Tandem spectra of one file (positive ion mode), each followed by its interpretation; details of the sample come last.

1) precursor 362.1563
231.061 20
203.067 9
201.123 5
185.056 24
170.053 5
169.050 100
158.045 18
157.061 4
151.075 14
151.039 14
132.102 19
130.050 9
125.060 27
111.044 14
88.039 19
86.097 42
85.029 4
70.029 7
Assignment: Ion C14H24N3O8+, likely [M+H]+ of C14H23N3O8; structure open. Estimated probability 0.96. Eluted at 0.8 min.
Peak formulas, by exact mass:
  m/z 70.029 C3H4NO+
  m/z 85.029 C4H5O2+
  m/z 86.097 C5H12N+
  m/z 88.039 C3H6NO2+
  m/z 111.044 C6H7O2+
  m/z 125.060 C7H9O2+
  m/z 130.050 C5H8NO3+
  m/z 132.102 C6H14NO2+
  m/z 151.039 C8H7O3+
  m/z 151.075 C9H11O2+
  m/z 157.061 C6H9N2O3+
  m/z 158.045 C6H8NO4+
  m/z 169.050 C8H9O4+
  m/z 185.056 C7H9N2O4+
  m/z 201.123 C9H17N2O3+
  m/z 203.067 C7H11N2O5+
  m/z 231.061 C8H11N2O6+
Candidates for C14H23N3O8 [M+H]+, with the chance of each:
  Asp-Asp-Ile, CCC(C)C(NC(=O)C(CC(=O)O)NC(=O)C(N)CC(=O)O)C(=O)O (0.13)
  Asp-Asp-Leu, CC(C)CC(NC(=O)C(CC(=O)O)NC(=O)C(N)CC(=O)O)C(=O)O (0.11)
  something else (0.76)

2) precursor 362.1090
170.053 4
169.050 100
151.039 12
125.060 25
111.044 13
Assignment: The ion is C14H20NO10+. Estimated probability 1.00. Eluted at 1.1 min.
Peak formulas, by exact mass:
  m/z 111.044 C6H7O2+
  m/z 125.060 C7H9O2+
  m/z 151.039 C8H7O3+
  m/z 169.050 C8H9O4+

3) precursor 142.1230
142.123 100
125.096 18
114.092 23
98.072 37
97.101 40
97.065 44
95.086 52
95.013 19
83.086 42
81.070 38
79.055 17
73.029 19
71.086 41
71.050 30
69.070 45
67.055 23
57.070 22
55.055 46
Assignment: The ion is C8H16NO+. Estimated probability 0.99. Eluted at 0.4 min.
Peak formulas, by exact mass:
  m/z 55.055 C4H7+ loss of C4H9NO
  m/z 57.070 C4H9+ loss of C4H7NO
  m/z 67.055 C5H7+ loss of C3H9NO
  m/z 69.070 C5H9+ loss of C3H7NO
  m/z 71.050 C4H7O+ loss of C4H9N
  m/z 71.086 C5H11+ loss of C3H5NO
  m/z 79.055 C6H7+ loss of C2H9NO
  m/z 81.070 C6H9+ loss of C2H7NO
  m/z 83.086 C6H11+ loss of C2H5NO
  m/z 95.086 C7H11+ loss of CH5NO
  m/z 97.065 C6H9O+ loss of C2H7N
  m/z 97.101 C7H13+ loss of CH3NO
  m/z 114.092 C6H12NO+ loss of C2H4
  m/z 125.096 C8H13O+ loss of NH3
  m/z 142.123 C8H16NO+ precursor

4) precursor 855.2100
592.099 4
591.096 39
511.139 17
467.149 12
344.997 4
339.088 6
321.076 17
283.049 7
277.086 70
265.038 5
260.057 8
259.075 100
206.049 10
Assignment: Not annotated. Eluted at 1.7 min.

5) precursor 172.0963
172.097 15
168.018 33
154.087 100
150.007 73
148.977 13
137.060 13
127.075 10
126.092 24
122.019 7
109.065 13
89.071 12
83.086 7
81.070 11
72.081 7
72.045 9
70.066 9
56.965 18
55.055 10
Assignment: The ion is C8H14NO3+. Estimated probability 1.00. Eluted at 1.3 min.
Peak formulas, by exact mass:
  m/z 55.055 C4H7+
  m/z 70.066 C4H8N+
  m/z 72.045 C3H6NO+
  m/z 72.081 C4H10N+
  m/z 81.070 C6H9+ loss of C2H5NO3
  m/z 83.086 C6H11+ loss of C2H3NO3
  m/z 109.065 C7H9O+ loss of CH5NO2
  m/z 126.092 C7H12NO+ loss of CH2O2
  m/z 127.075 C7H11O2+ loss of CH3NO
  m/z 137.060 C8H9O2+ loss of H2O + NH3
  m/z 154.087 C8H12NO2+ loss of H2O
  m/z 172.097 C8H14NO3+ precursor

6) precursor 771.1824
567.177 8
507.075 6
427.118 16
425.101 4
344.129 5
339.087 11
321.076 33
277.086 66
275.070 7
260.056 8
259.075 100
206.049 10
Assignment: Not annotated. Eluted at 1.7 min.

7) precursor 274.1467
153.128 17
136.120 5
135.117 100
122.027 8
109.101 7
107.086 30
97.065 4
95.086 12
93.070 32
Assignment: The ion is C13H24NO3S+. Estimated probability 0.99. Eluted at 1.8 min.
Peak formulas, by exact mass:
  m/z 93.070 C7H9+
  m/z 95.086 C7H11+
  m/z 97.065 C6H9O+
  m/z 107.086 C8H11+
  m/z 109.101 C8H13+
  m/z 122.027 C3H8NO2S+
  m/z 135.117 C10H15+
  m/z 153.128 C10H17O+

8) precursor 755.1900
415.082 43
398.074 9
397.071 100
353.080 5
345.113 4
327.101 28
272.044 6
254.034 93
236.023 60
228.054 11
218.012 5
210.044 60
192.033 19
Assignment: Unassigned. Eluted at 1.5 min.

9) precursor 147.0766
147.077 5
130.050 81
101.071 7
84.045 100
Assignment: The ion is C5H11N2O3+. Class: Carboxylic acids and derivatives. Possibly formed in the source. Estimated probability 1.00. Eluted at 1.7 min.
Peak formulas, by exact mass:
  m/z 84.045 C4H6NO+ loss of CH5NO2
  m/z 101.071 C4H9N2O+ loss of CH2O2
  m/z 130.050 C5H8NO3+ loss of NH3
  m/z 147.077 C5H11N2O3+ precursor

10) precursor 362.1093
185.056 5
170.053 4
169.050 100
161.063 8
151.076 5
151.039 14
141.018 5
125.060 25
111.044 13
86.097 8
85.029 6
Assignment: Ion C14H20NO10+, likely [M+NH4]+ of C14H16O10; structure open. Estimated probability 0.98. Eluted at 0.7 min.
Peak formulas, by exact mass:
  m/z 85.029 C4H5O2+
  m/z 111.044 C6H7O2+
  m/z 125.060 C7H9O2+
  m/z 141.018 C6H5O4+
  m/z 151.039 C8H7O3+
  m/z 151.076 C9H11O2+
  m/z 169.050 C8H9O4+

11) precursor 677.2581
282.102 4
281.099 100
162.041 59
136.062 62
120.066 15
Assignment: No confident match or formula. Eluted at 1.7 min.

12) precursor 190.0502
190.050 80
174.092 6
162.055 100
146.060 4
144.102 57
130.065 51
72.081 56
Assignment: Ion C10H8NO3+, likely [M+H]+ of C10H7NO3; structure open. Estimated probability 0.93. Eluted at 1.6 min.
Peak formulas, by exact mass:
  m/z 146.060 C9H8NO+ loss of CO2
  m/z 162.055 C9H8NO2+ loss of CO
  m/z 190.050 C10H8NO3+ precursor
Candidates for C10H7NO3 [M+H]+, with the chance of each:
  Kynurenic acid, O=C(O)c1cc(=O)c2ccccc2[nH]1 (0.30)
  8-hydroxy-2-quinolinecarboxylic acid, O=C(O)c1ccc2cccc(O)c2n1 (0.05)
  something else (0.65)

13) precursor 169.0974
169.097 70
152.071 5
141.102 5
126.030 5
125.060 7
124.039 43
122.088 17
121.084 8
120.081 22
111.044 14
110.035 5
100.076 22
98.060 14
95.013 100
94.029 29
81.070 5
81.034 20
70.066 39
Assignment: Ion C8H13N2O2+, likely [M+H]+ of C8H12N2O2; structure open. Estimated probability 0.90. Eluted at 0.6 min.
Peak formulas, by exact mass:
  m/z 70.066 C4H8N+ loss of C4H5NO2
  m/z 81.034 C5H5O+ loss of C3H8N2O
  m/z 81.070 C6H9+ loss of C2H4N2O2
  m/z 94.029 C5H4NO+ loss of C3H9NO
  m/z 95.013 C5H3O2+ loss of C3H10N2
  m/z 98.060 C5H8NO+ loss of C3H5NO
  m/z 100.076 C5H10NO+ loss of C3H3NO
  m/z 111.044 C6H7O2+ loss of C2H6N2
  m/z 124.039 C6H6NO2+ loss of C2H7N
  m/z 125.060 C7H9O2+ loss of CH4N2
  m/z 141.102 C7H13N2O+ loss of CO
  m/z 152.071 C8H10NO2+ loss of NH3
  m/z 169.097 C8H13N2O2+ precursor
Candidates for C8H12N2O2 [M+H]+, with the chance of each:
  N-(3-aminopropyl)furan-2-carboxamide, NCCCNC(=O)c1ccco1 (0.44)
  Cyclo(-Ala-Pro), CC1N=C(O)C2CCCN2C1=O (0.15)
  something else (0.41)

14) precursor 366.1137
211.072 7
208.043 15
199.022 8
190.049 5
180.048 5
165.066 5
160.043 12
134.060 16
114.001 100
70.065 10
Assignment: Neutral formula C16H19N3O5S ([M+H]+); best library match Amoxicillin, SMILES CC1(C)SC2C(NC(=O)C(N)c3ccc(O)cc3)C(=O)N2C1C(=O)O. Eluted at 0.8 min.
Peak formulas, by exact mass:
  m/z 70.065 C4H8N+
  m/z 114.001 C4H4NOS+
  m/z 134.060 C8H8NO+
  m/z 160.043 C6H10NO2S+
  m/z 165.066 C8H9N2O2+ (piece *NC(=O)C(N)c1ccc(O)cc1)
  m/z 180.048 C9H10NOS+
  m/z 208.043 C10H10NO2S+
  m/z 211.072 C9H11N2O4+

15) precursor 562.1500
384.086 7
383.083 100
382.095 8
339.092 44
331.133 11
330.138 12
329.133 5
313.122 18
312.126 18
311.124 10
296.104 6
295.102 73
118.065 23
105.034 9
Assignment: Not annotated. Eluted at 1.5 min.

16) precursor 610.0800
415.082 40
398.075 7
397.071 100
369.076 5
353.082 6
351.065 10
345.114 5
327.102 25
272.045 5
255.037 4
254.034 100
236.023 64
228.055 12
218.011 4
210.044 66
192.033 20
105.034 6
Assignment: Unassigned. Eluted at 1.4 min.

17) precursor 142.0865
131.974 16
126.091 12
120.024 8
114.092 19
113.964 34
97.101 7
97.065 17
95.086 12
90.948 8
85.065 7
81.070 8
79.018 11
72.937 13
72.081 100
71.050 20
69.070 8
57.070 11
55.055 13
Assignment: The ion is C7H12NO2+. Possibly formed in the source. Estimated probability 1.00. Eluted at 0.9 min.
Peak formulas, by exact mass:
  m/z 55.055 C4H7+ loss of C3H5NO2
  m/z 57.070 C4H9+ loss of C3H3NO2
  m/z 69.070 C5H9+ loss of C2H3NO2
  m/z 71.050 C4H7O+ loss of C3H5NO
  m/z 72.081 C4H10N+ loss of C3H2O2
  m/z 79.018 C5H3O+ loss of C2H9NO
  m/z 81.070 C6H9+ loss of CH3NO2
  m/z 85.065 C5H9O+ loss of C2H3NO
  m/z 97.065 C6H9O+ loss of CH3NO
  m/z 114.092 C6H12NO+ loss of CO

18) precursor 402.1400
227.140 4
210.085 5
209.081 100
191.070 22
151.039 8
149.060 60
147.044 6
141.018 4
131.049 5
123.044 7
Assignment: Ion C17H24NO10+, likely [M+NH4]+ of C17H20O10; structure open. Estimated probability 0.99. Eluted at 1.3 min.
Peak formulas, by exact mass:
  m/z 123.044 C7H7O2+
  m/z 131.049 C9H7O+
  m/z 141.018 C6H5O4+
  m/z 147.044 C9H7O2+
  m/z 149.060 C9H9O2+
  m/z 151.039 C8H7O3+
  m/z 191.070 C11H11O3+
  m/z 209.081 C11H13O4+
Candidates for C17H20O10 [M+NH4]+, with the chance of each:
  O=C1CCC(Cc2ccc(O)c(OC3OC(C(=O)O)C(O)C(O)C3O)c2)O1 (0.18)
  O=C1CCC(Cc2ccc(OC3OC(C(=O)O)C(O)C(O)C3O)c(O)c2)O1 (0.10)
  something else (0.72)

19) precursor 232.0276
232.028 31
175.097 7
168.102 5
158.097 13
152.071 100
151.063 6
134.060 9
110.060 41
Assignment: Ion C8H10NO5S+, likely [M+H]+ of C8H9NO5S; structure open. Estimated probability 0.99. Eluted at 1.8 min.
Peak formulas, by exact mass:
  m/z 110.060 C6H8NO+
  m/z 134.060 C8H8NO+ loss of H2O4S
  m/z 152.071 C8H10NO2+ loss of SO3
  m/z 232.028 C8H10NO5S+ precursor
Candidates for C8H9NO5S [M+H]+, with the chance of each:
  Paracetamol sulfate, CC(=O)Nc1ccc(OS(=O)(=O)O)cc1 (0.28)
  CC(=O)c1cc(N)ccc1OS(=O)(=O)O (in silico) (0.05)
  something else (0.67)

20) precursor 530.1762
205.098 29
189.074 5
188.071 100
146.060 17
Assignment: No confident match or formula. Eluted at 1.1 min.

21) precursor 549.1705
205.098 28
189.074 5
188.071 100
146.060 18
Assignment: Unknown. Eluted at 1.0 min.

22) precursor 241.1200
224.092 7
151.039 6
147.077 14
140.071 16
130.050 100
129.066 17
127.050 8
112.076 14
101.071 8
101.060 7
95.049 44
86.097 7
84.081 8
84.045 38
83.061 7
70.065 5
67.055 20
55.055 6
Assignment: C11H16N2O4, [M+H]+: NC(=O)CCC(NC(=O)C=CC=CC)C(=O)O or an isomer (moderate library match). Eluted at 1.2 min.
Peak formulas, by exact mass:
  m/z 67.055 C5H7+
  m/z 70.065 C4H8N+
  m/z 83.061 C4H7N2+
  m/z 84.045 C4H6NO+
  m/z 95.049 C6H7O+
  m/z 101.071 C4H9N2O+
  m/z 112.076 C6H10NO+
  m/z 129.066 C5H9N2O2+
  m/z 130.050 C5H8NO3+
  m/z 147.077 C5H11N2O3+ loss of C6H6O
  m/z 224.092 C11H14NO4+ loss of NH3

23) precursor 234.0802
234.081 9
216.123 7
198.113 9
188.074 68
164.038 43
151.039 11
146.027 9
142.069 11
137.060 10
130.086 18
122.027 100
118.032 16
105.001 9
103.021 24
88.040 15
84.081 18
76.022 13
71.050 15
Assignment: Ion C9H16NO4S+, likely [M+H]+ of C9H15NO4S; structure open. Estimated probability 0.94. Eluted at 1.0 min.
Peak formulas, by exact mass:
  m/z 71.050 C4H7O+
  m/z 76.022 C2H6NS+
  m/z 84.081 C5H10N+
  m/z 88.040 C3H6NO2+
  m/z 103.021 C4H7OS+
  m/z 105.001 C3H5O2S+
  m/z 118.032 C4H8NOS+
  m/z 122.027 C3H8NO2S+
  m/z 130.086 C6H12NO2+
  m/z 137.060 C8H9O2+ loss of CH7NO2S
  m/z 142.069 C7H12NS+ loss of C2H4O4
  m/z 146.027 C5H8NO2S+ loss of C4H8O2
  m/z 151.039 C8H7O3+ loss of CH9NOS
  m/z 164.038 C5H10NO3S+ loss of C4H6O
  m/z 188.074 C8H14NO2S+ loss of CH2O2
  m/z 234.081 C9H16NO4S+ precursor

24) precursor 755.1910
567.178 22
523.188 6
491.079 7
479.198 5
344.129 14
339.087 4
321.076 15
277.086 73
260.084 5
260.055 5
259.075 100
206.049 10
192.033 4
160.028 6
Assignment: No confident match or formula. Eluted at 1.8 min.

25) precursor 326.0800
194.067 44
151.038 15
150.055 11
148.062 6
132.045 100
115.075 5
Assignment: No annotation. Eluted at 0.7 min.

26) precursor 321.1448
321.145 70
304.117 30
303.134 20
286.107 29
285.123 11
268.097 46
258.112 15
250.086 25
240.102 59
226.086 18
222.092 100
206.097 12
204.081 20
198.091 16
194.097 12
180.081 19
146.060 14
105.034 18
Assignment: Ion C16H21N2O5+, likely [M+H]+ of C16H20N2O5; structure open. Estimated probability 0.80. Eluted at 1.5 min.
Peak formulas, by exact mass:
  m/z 105.034 C7H5O+
  m/z 146.060 C9H8NO+
  m/z 180.081 C13H10N+
  m/z 194.097 C14H12N+
  m/z 198.091 C13H12NO+
  m/z 204.081 C15H10N+
  m/z 206.097 C15H12N+
  m/z 222.092 C15H12NO+ loss of CH9NO4
  m/z 226.086 C14H12NO2+ loss of C2H9NO3
  m/z 240.102 C15H14NO2+ loss of CH7NO3
  m/z 250.086 C16H12NO2+ loss of H9NO3
  m/z 258.112 C15H16NO3+ loss of CH5NO2
  m/z 268.097 C16H14NO3+ loss of 2 H2O + NH3
  m/z 285.123 C16H17N2O3+ loss of 2 H2O
  m/z 286.107 C16H16NO4+ loss of H2O + NH3
  m/z 303.134 C16H19N2O4+ loss of H2O
  m/z 321.145 C16H21N2O5+ precursor

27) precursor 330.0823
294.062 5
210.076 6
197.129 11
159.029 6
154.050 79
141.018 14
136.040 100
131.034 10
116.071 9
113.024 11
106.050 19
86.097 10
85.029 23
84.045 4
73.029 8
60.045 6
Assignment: The ion is C13H16NO9+. Class: Organooxygen compounds. Estimated probability 0.97. Eluted at 1.0 min.
Peak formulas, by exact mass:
  m/z 60.045 C2H6NO+
  m/z 73.029 C3H5O2+
  m/z 84.045 C4H6NO+
  m/z 85.029 C4H5O2+
  m/z 86.097 C5H12N+
  m/z 106.050 C3H8NO3+
  m/z 113.024 C5H5O3+
  m/z 116.071 C5H10NO2+
  m/z 131.034 C5H7O4+
  m/z 136.040 C7H6NO2+
  m/z 141.018 C6H5O4+
  m/z 154.050 C7H8NO3+
  m/z 159.029 C6H7O5+
  m/z 210.076 C10H12NO4+
  m/z 294.062 C13H12NO7+ loss of 2 H2O

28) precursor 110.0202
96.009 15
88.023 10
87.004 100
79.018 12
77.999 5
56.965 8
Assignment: No annotation. Eluted at 1.2 min.

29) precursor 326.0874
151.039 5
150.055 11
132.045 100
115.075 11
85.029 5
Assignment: The ion is C14H16NO8+. Estimated probability 0.94. Eluted at 0.9 min.
Peak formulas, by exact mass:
  m/z 85.029 C4H5O2+
  m/z 115.075 C6H11O2+
  m/z 132.045 C8H6NO+
  m/z 150.055 C8H8NO2+
  m/z 151.039 C8H7O3+

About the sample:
Organism or sample type: Homo sapiens
Instrument: Q Exactive
Preparation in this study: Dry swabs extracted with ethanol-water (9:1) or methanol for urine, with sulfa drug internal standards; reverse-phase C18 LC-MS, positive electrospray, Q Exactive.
Method: C18 positive ESI, Q Exactive
Extract: methanol
Clinical group: healthy
Material: urine
Title: Amerindians UrbanizationGradient
